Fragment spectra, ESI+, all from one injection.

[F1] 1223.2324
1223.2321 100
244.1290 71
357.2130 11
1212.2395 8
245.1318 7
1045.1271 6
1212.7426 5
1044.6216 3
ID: Unknown. Elutes at 20.3 min.

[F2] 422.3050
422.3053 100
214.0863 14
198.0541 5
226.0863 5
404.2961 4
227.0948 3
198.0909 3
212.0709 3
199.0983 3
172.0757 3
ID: C28H40NO2+; most likely C28H39NO2 as [M+H]+. No structure assigned. Estimated probability 0.84. Elutes at 20.3 min.
Annotated peaks: 172.0757 = C11H10NO+ | 198.0541 = C12H8NO2+ | 198.0909 = C13H12NO+ | 199.0983 = C13H13NO+• | 212.0709 = C13H10NO2+ | 214.0863 = C13H12NO2+ | 226.0863 = C14H12NO2+ | 227.0948 = C14H13NO2+• | 404.2961 = C28H38NO+ (H2O lost) | 422.3053 = C28H40NO2+ (precursor)

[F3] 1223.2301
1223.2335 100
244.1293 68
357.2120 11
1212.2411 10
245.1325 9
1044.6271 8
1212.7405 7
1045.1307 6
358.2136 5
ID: No annotation. Elutes at 20.3 min.

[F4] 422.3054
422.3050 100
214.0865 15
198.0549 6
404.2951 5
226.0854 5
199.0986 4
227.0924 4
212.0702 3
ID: C28H40NO2+; most likely C28H39NO2 as [M+H]+. No structure assigned. Estimated probability 0.83. Elutes at 20.4 min.
Annotated peaks: 198.0549 = C12H8NO2+ | 199.0986 = C13H13NO+• | 212.0702 = C13H10NO2+ | 214.0865 = C13H12NO2+ | 226.0854 = C14H12NO2+ | 404.2951 = C28H38NO+ (H2O lost) | 422.3050 = C28H40NO2+ (precursor)

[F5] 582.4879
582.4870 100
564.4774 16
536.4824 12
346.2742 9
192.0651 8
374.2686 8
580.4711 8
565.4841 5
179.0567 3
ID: Tentative composition C38H64NO3+. Estimated probability 0.73. Elutes at 20.9 min.
Annotated peaks: 179.0567 = C9H9NO3+• | 192.0651 = C10H10NO3+ | 346.2742 = C22H36NO2+ | 374.2686 = C23H36NO3+ | 536.4824 = C37H62NO+ (CH2O2 lost) | 564.4774 = C38H62NO2+ (H2O lost) | 565.4841 = C38H63NO2+• | 582.4870 = C38H64NO3+ (precursor)

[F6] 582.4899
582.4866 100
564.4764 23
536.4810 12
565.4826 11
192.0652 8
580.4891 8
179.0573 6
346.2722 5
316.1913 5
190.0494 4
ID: Tentative composition C38H64NO3+. Estimated probability 0.73. Elutes at 21.2 min.
Annotated peaks: 179.0573 = C9H9NO3+• | 190.0494 = C10H8NO3+ | 192.0652 = C10H10NO3+ | 316.1913 = C19H26NO3+ | 536.4810 = C37H62NO+ (CH2O2 lost) | 564.4764 = C38H62NO2+ (H2O lost) | 582.4866 = C38H64NO3+ (precursor)

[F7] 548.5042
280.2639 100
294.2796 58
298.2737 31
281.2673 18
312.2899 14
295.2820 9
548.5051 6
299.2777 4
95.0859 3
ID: The ion is C35H66NO3+. Estimated probability 0.95. Elutes at 22.5 min.
Annotated peaks: 280.2639 = C18H34NO+ | 294.2796 = C19H36NO+ | 298.2737 = C18H36NO2+ | 312.2899 = C19H38NO2+ | 548.5051 = C35H66NO3+ (precursor)

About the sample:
Organism: Pseudoalteromonas
Acquired on: impact II
Extract: fresh (wet) material
Material: bacterial culture from coral isolate
Repository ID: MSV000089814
